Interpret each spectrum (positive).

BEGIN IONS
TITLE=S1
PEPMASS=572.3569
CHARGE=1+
182.0819 100 C9H12NO3+
136.0763 61 C8H10NO+
165.0550 44 C9H9O3+
183.0853 10
355.2642 8 C24H35O2+
337.2529 8 C24H33O+
159.1174 8 C12H15+
81.0701 6 C6H9+
95.0857 5 C7H11+
536.3395 5 C33H46NO5+
147.1172 5 C11H15+
161.1327 5 C12H17+
319.2427 5 C24H31+
135.1174 4 C10H15+
END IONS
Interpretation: C33H50NO7+; most likely C33H49NO7 as [M+H]+. No structure assigned. Class: Steroids and steroid derivatives. Confidence 0.98. Observed at 229 s.

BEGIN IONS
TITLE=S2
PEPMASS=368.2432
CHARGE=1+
269.1904 100 C19H25O+
287.2010 63 C19H27O2+
239.1797 58 C18H23+
315.1957 43 C20H27O3+
317.2115 39
251.1799 38 C19H23+
270.1938 30
109.1015 28 C8H13+
95.0857 25 C7H11+
335.2220 24
271.2060 24 C19H27O+
133.1018 23 C10H13+
333.2061 22 C20H29O4+
297.1858 22 C20H25O2+
211.1488 21
223.1485 21 C17H19+
285.1850 21 C19H25O2+
145.1017 21 C11H13+
107.0858 20 C8H11+
81.0701 20 C6H9+
159.1171 19 C12H15+
147.1172 19 C11H15+
END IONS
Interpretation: C20H34NO5+; most likely C20H30O5 as [M+NH4]+. No structure assigned. Confidence 0.98. Observed at 210 s.

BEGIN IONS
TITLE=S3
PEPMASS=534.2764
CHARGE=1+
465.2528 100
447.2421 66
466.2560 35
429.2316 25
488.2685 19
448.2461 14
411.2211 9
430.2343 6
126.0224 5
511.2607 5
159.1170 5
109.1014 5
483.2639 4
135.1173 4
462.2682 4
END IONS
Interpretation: No annotation. Observed at 233 s.

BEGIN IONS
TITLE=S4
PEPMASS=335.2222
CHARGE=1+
271.2060 100 C19H27O+
289.2165 67 C19H29O2+
185.1331 62 C14H17+
253.1955 38 C19H25+
283.1698 28 C19H23O2+
197.1332 27
147.1172 25 C11H15+
93.0700 25 C7H9+
95.0857 24 C7H11+
272.2094 21
81.0701 20 C6H9+
145.1016 20 C11H13+
133.1017 17 C10H13+
107.0859 17 C8H11+
124.0761 16
159.1170 16 C12H15+
171.1170 16 C13H15+
290.2205 15
231.1382 14 C15H19O2+
109.1014 14 C8H13+
135.1172 14 C10H15+
123.1173 14 C9H15+
END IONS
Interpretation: Composition C20H31O4+; not identified further. Confidence 1.00. Observed at 221 s.

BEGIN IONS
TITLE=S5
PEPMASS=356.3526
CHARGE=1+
356.3528 100 C22H46NO2+ precursor
200.2017 5 C12H26NO+
202.2174 3 C12H28NO+
95.0857 1 C7H11+
55.0548 1 C4H7+
83.0857 1 C6H11+
58.0656 1 C3H8N+
184.2067 1 C12H26N+
81.0701 1 C6H9+
69.0703 1 C5H9+
97.1014 1 C7H13+
107.0858 1 C8H11+
93.0700 1 C7H9+
105.0702 1 C8H9+
214.1680 1
133.1015 1 C10H13+
121.1016 1 C9H13+
159.1171 1
145.1015 1
END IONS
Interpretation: Tentative composition C22H46NO2+. Confidence 0.71. Observed at 219 s.

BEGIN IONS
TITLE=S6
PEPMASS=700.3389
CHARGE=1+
180.1024 100 C10H14NO2+
410.1748 58 C19H28N3O5S+
243.1494 41 C15H19N2O+
287.1063 38 C12H19N2O4S+
285.1600 36
303.1706 30 C17H23N2O3+
124.0762 19 C7H10NO+
411.1780 13
285.0906 11 C12H17N2O4S+
134.0969 11 C9H12N+
181.1056 11
273.0906 10 C11H17N2O4S+
575.2541 8 C28H39N4O7S+
162.0915 7 C10H12NO+
286.1638 6
244.1529 6
205.1340 6 C12H17N2O+
304.1740 6
330.2182 6 C19H28N3O2+
136.1126 5 C9H14N+
288.1096 4
END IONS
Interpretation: C35H50N5O8S+; most likely C35H49N5O8S as [M+H]+. No structure assigned. Confidence 0.93. Observed at 212 s.
Chance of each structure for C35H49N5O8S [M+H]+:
  CCC1=C(C)C(Cc2[nH]c(Cc3[nH]c(CC4NC(=O)C(C)=C4CC)c(C)c3CCC(=O)O)c(CCC(=O)NCCS(=O)(=O)O)c2C)NC1=O (in silico) (0.06)
  CCC1=C(C)C(Cc2[nH]c(Cc3[nH]c(CC4NC(=O)C(C)=C4CC)c(C)c3CCC(=O)NCCS(=O)(=O)O)c(CCC(=O)O)c2C)NC1=O (in silico) (0.05)
  not listed (0.89)

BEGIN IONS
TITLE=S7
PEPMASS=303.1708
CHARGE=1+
303.1708 100 C17H23N2O3+ precursor
243.1496 94 C15H19N2O+
180.1024 42 C10H14NO2+
244.1532 16
166.0866 15 C9H12NO2+
124.0762 14 C7H10NO+
148.0762 8 C9H10NO+
230.1418 5
181.1058 5
285.1602 4 C17H21N2O2+
END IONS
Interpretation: C17H23N2O3+; most likely C17H22N2O3 as [M+H]+. No structure assigned. Confidence 0.88. Observed at 232 s.
Chance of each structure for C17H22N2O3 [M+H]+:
  CCC1=C(C)C(=O)NC1=Cc1[nH]c(C)c(CCC(=O)O)c1C (0.17)
  CCC1=C(C)C(=O)NC1=Cc1[nH]c(C)c(CC(=O)OC)c1C (0.04)
  C=CC1=C(C)C(Cc2[nH]cc(CCC(=O)OC)c2C)NC1=O (0.04)
  not listed (0.75)

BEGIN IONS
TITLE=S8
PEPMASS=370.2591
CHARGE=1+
317.2115 100 C20H29O3+
271.2060 61 C19H27O+
353.2482 55
253.1955 50 C19H25+
211.1488 40
157.1015 36 C12H13+
123.1173 35 C9H15+
228.0481 34
81.0702 34 C6H9+
201.1647 31 C15H21+
159.1171 28 C12H15+
299.2012 24 C20H27O2+
289.2167 22 C19H29O2+
133.1017 21 C10H13+
318.2149 21
247.1696 21
145.1017 20 C11H13+
197.1335 20 C15H17+
95.0857 18 C7H11+
93.0701 18 C7H9+
107.0858 18 C8H11+
335.2209 17
END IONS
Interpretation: C20H36NO5+; most likely C20H32O5 as [M+NH4]+. No structure assigned. Confidence 0.92. Observed at 232 s.

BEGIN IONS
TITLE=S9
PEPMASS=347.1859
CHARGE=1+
301.1803 100 C19H25O3+
173.1178 78 C9H17O3+
255.1745 44 C18H23O+
109.1016 42 C8H13+
257.1905 33 C18H25O+
155.1071 30 C9H15O2+
95.0857 29 C7H11+
107.0857 28 C8H11+
302.1835 27
283.1695 26 C19H23O2+
237.1641 26 C18H21+
277.2170 25
347.1852 23 C20H27O5+ precursor
67.0547 23 C5H7+
81.0701 20 C6H9+
329.1751 20 C20H25O4+
93.0700 19 C7H9+
285.1856 17 C19H25O2+
133.0655 16 C9H9O+
125.0967 16 C8H13O+
331.1899 15
119.0861 13 C9H11+
END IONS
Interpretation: Composition C20H27O5+; not identified further. Confidence 1.00. Observed at 228 s.

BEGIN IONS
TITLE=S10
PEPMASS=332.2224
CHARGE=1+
60.0449 100
269.1904 81 C19H25O+
315.1959 59 C20H27O3+
251.1799 38 C19H23+
297.1852 19 C20H25O2+
270.1936 17
81.0701 16 C6H9+
95.0857 15 C7H11+
107.0858 15 C8H11+
299.1647 14
203.1075 12 C13H15O2+
316.1995 11
149.0965 10 C10H13O+
252.1833 10
287.2011 10 C19H27O2+
279.2325 10
195.1176 10
253.1589 9 C18H21O+
209.1328 9
109.1015 8 C8H13+
67.0546 8 C5H7+
211.1486 8 C16H19+
END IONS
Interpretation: Composition C20H30NO3+; not identified further. Confidence 1.00. Observed at 236 s.

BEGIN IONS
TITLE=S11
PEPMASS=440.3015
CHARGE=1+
369.2428 100 C24H33O3+
351.2321 61 C24H31O2+
387.2534 61 C24H35O4+
370.2462 34
352.2355 21
388.2568 16
333.2217 15
243.1382 15
225.1641 13 C17H21+
95.0856 13 C7H11+
353.2488 12
121.1016 11 C9H13+
107.0858 11 C8H11+
371.2599 10
159.1173 10 C12H15+
93.0700 9 C7H9+
309.1851 9 C21H25O2+
133.1017 9 C10H13+
135.1174 9 C10H15+
119.0859 9 C9H11+
341.2473 8 C23H33O2+
109.1014 8 C8H13+
END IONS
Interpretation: C24H42NO6+; most likely C24H38O6 as [M+NH4]+. No structure assigned. Class: Steroids and steroid derivatives. Confidence 0.99. Observed at 221 s.
Chance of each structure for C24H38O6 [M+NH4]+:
  CC(CCC(=O)O)C1CCC2C3C(=O)C(O)C4CC(O)CCC4(C)C3CC(O)C12C (0.08)
  CC(CCC(=O)O)C1CCC2C3C(O)CC4CC(O)CCC4(C)C3C(O)C(=O)C12C (0.05)
  not listed (0.87)

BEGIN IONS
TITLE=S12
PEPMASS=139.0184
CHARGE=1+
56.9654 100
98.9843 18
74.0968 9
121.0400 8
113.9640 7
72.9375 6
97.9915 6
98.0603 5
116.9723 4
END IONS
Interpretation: Not annotated. Observed at 222 s.

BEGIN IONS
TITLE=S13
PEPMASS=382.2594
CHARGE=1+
323.1858 100 C18H27O5+
85.0286 42 C4H5O2+
324.1891 25
221.1540 23 C14H21O2+
109.1015 19 C8H13+
382.2595 14 C21H36NO5+ precursor
153.0912 12 C9H13O2+
69.0703 10 C5H9+
165.0914 9 C10H13O2+
95.0857 9 C7H11+
123.1172 7 C9H15+
81.0702 7 C6H9+
147.1173 5 C11H15+
121.1017 4 C9H13+
139.0760 4 C8H11O2+
END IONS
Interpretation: Composition C21H36NO5+; not identified further. Confidence 0.99. Observed at 246 s.

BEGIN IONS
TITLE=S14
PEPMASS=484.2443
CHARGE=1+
359.1607 100 C19H23N2O5+
331.1656 26 C18H23N2O4+
360.1640 23
180.1024 19 C10H14NO2+
166.0866 13 C9H12NO2+
152.0710 12 C8H10NO2+
303.1707 8 C17H23N2O3+
271.1446 7 C16H19N2O2+
332.1692 5
194.0820 5 C10H12NO3+
END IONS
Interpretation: C26H34N3O6+; most likely C26H33N3O6 as [M+H]+. No structure assigned. Class: Tetrapyrroles and derivatives. Confidence 0.94. Observed at 213 s.

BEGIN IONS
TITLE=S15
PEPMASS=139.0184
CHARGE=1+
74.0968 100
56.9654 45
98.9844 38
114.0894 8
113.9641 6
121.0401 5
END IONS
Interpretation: Unassigned. Observed at 239 s.

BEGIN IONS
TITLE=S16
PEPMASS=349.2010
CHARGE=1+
257.1903 100 C18H25O+
331.1907 36 C20H27O4+
285.1855 34 C19H25O2+
171.1173 27 C13H15+
258.1938 25
349.2008 24 C20H29O5+ precursor
303.1961 23 C19H27O3+
285.1237 20
107.0857 15 C8H11+
239.1799 15 C18H23+
217.1225 14 C14H17O2+
257.1289 14
173.1331 13 C13H17+
159.1172 12 C12H15+
81.0701 12 C6H9+
95.0857 12 C7H11+
109.1015 11 C8H13+
147.1172 11 C11H15+
267.1748 10 C19H23O+
317.1499 10
83.0859 9 C6H11+
121.1016 9 C9H13+
END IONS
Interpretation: Composition C20H29O5+; not identified further. Confidence 1.00. Observed at 216 s.

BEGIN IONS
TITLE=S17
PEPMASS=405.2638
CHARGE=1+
351.2324 100 C24H31O2+
369.2430 84 C24H33O3+
387.2535 65 C24H35O4+
353.2481 56
371.2585 33
91.0543 31 C7H7+
95.0858 28 C7H11+
370.2464 27
352.2357 26
333.2216 25 C24H29O+
109.1015 21 C8H13+
159.1172 21 C12H15+
405.2639 20 C24H37O5+ precursor
107.0858 20 C8H11+
119.0860 19 C9H11+
133.1017 19 C10H13+
145.1018 19 C11H13+
157.1012 19 C12H13+
93.0701 19 C7H9+
121.1016 18 C9H13+
323.2378 18 C23H31O+
335.2377 18
END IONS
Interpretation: C24H37O5+; most likely C24H36O5 as [M+H]+. No structure assigned. Confidence 0.80. Observed at 227 s.
Chance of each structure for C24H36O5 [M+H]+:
  12alpha-hydroxy-3,7-diketocholanic acid, CC(CCC(=O)O)C1CCC2C3C(=O)CC4CC(=O)CCC4(C)C3CC(O)C12C (0.15)
  3alpha,12alpha-Dihydroxy-6-oxo-5beta-chol-7-en-24-oic Acid, CC(CCC(=O)O)C1CCC2C3=CC(=O)C4CC(O)CCC4(C)C3CC(O)C21C (0.09)
  6,7-diketolithocholic acid, CC(CCC(=O)O)C1CCC2C3C(=O)C(=O)C4CC(O)CCC4(C)C3CCC12C (0.04)
  3alpha-Hydroxy-1,7-dioxo-5beta-cholan-24-oic Acid, CC(CCC(=O)O)C1CCC2C3C(=O)CC4CC(O)CC(=O)C4(C)C3CCC12C (0.04)
  2beta,3beta-Dihydroxy-6-oxo-5alpha-chol-7-en-24-oic acid, CC(CCC(=O)O)C1CCC2C3=CC(=O)C4CC(O)C(O)CC4(C)C3CCC21C (0.03)
  not listed (0.65)

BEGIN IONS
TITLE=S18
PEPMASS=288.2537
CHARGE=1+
60.0449 100 C2H6NO+
252.2325 31 C16H30NO+
67.0546 16 C5H7+
222.2217 7 C15H28N+
95.0857 7 C7H11+
253.2359 5
57.0704 5 C4H9+
243.1746 5
81.0701 5 C6H9+
109.1015 4 C8H13+
250.2168 4
END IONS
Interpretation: C16H34NO3+; most likely C16H33NO3 as [M+H]+. No structure assigned. Confidence 0.98. Observed at 235 s.

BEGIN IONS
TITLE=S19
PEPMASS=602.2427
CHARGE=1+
148.0044 100 C2H7NNaO3S+
486.2657 29 C25H42O7S+•
504.2763 17 C26H43NNaO5S+
487.2681 8
86.0966 7 C5H12N+
505.2796 5
END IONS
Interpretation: [M+Na]+ of C26H45NO9S2: taurodeoxycholic acid 3-sulfate, CC(CCC(=O)NCCS(=O)(=O)O)C1CCC2C3CCC4CC(OS(=O)(=O)O)CCC4(C)C3CC(O)C12C, or an isomer much like it. Class: Steroids and steroid derivatives. Confidence 0.95. Observed at 212 s.
Chance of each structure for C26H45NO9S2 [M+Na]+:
  taurodeoxycholic acid 3-sulfate, CC(CCC(=O)NCCS(=O)(=O)O)C1CCC2C3CCC4CC(OS(=O)(=O)O)CCC4(C)C3CC(O)C12C (0.34)
  Taurochenodeoxycholic acid 3-sulfate, CC(CCC(=O)NCCS(=O)(=O)O)C1CCC2C3C(O)CC4CC(OS(=O)(=O)O)CCC4(C)C3CCC12C (0.08)
  Taurochenodeoxycholic acid 7-sulfate, CC(CCC(=O)NCCS(=O)(=O)O)C1CCC2C3C(OS(=O)(=O)O)CC4CC(O)CCC4(C)C3CCC12C (0.05)
  not listed (0.53)

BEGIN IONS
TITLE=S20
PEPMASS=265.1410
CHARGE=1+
221.1516 100 C12H22NaO2+
122.0716 15
222.1549 14
237.0548 6
144.0482 5
END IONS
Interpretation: C13H22NaO4+; most likely C13H22O4 as [M+Na]+. No structure assigned. This ion alone may not settle the call. Confidence 0.91. Observed at 218 s.

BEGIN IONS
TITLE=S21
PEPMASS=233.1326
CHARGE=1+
233.1328 100 C18H17+ precursor
91.0544 51 C7H7+
105.0702 26 C8H9+
117.0702 19 C9H9+
218.1094 14 C17H14+•
191.0862 14 C15H11+
205.1019 11 C16H13+
155.0858 9 C12H11+
204.0942 5
92.0577 4
178.0782 4
129.0703 3 C10H9+
219.1126 2
106.0735 2
203.0864 2 C16H11+
END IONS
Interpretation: Composition C18H17+; not identified further. Confidence 1.00. Observed at 224 s.

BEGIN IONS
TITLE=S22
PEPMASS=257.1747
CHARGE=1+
175.1486 100 C13H19+
121.1016 79 C9H13+
133.1017 25 C10H13+
119.0861 25 C9H11+
95.0856 22 C7H11+
57.0340 17 C3H5O+
81.0701 17 C6H9+
257.1751 16 C14H25O4+ precursor
122.1050 13
104.1072 13
135.1174 13 C10H15+
176.1520 13
101.0599 13 C5H9O2+
211.1701 13 C13H23O2+
239.1643 11 C14H23O3+
93.0700 11 C7H9+
129.0550 11 C6H9O3+
109.1015 7 C8H13+
229.1340 6
105.0701 6 C8H9+
85.0649 6 C5H9O+
67.0547 5 C5H7+
END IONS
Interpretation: C14H25O4+; most likely C14H24O4 as [M+H]+. No structure assigned. Confidence 0.92. Observed at 223 s.

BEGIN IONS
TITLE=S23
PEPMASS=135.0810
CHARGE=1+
107.0858 100 C8H11+
71.0295 46
91.0544 25 C7H7+
135.0809 13 C9H11O+ precursor
108.0891 10
105.0702 10 C8H9+
72.0283 9
94.0453 9
80.0346 8
109.0764 6
94.0653 6
109.0653 5 C7H9O+
79.0546 5 C6H7+
118.0655 4
END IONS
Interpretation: C9H11O+; most likely C9H10O as [M+H]+. No structure assigned. Class: Benzene and substituted derivatives. Confidence 0.98. Observed at 243 s.
Chance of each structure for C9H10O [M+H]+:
  2,4-Dimethylbenzaldehyde, Cc1ccc(C=O)c(C)c1 (0.22)
  3,4-Dimethylbenzaldehyde, Cc1ccc(C=O)cc1C (0.09)
  3,5-Dimethylbenzaldehyde, Cc1cc(C)cc(C=O)c1 (0.05)
  2,3-Dimethylbenzaldehyde, Cc1cccc(C=O)c1C (0.04)
  not listed (0.60)

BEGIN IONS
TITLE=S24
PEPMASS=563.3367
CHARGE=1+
85.0286 100 C4H5O2+
126.0224 83 C2H8NO3S+
563.3368 58 C27H51N2O8S+ precursor
438.3214 42 C25H44NO5+
60.0813 38 C3H10N+
121.1016 31 C9H13+
144.1024 27 C7H14NO2+
413.3057 25
135.1174 23 C10H15+
277.2166 19 C18H29O2+
431.3159 16
81.0702 14 C6H9+
93.0701 13 C7H9+
95.0857 12 C7H11+
67.0546 12 C5H7+
439.3253 12
107.0858 10 C8H11+
133.1018 8 C10H13+
437.3379 8 C25H45N2O4+
149.1329 7 C11H17+
162.1127 7 C7H16NO3+
83.0858 7 C6H11+
END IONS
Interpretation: C27H51N2O8S+; most likely C27H50N2O8S as [M+H]+. No structure assigned. Confidence 0.95. Observed at 236 s.
Chance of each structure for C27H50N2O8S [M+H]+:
  C[N+](C)(C)CC(CC(=O)[O-])OC(=O)CCCCCCCC=CCCCCCCCC(=O)NCCS(=O)(=O)O (in silico) (0.19)
  not listed (0.81)

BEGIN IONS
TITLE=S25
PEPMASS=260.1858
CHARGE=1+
123.1172 100 C9H15+
225.1488 44 C13H21O3+
151.1121 21 C10H15O+
187.1335 16 C10H19O3+
81.0701 14 C6H9+
124.1206 10
169.1227 9 C10H17O2+
226.1521 8
57.0340 8 C3H5O+
200.2018 4
END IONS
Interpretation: C13H26NO4+; most likely C13H22O4 as [M+NH4]+. No structure assigned. Confidence 0.99. Observed at 218 s.

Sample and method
Source: Mus musculus
MS platform: Q Exactive
Material: feces
Dataset: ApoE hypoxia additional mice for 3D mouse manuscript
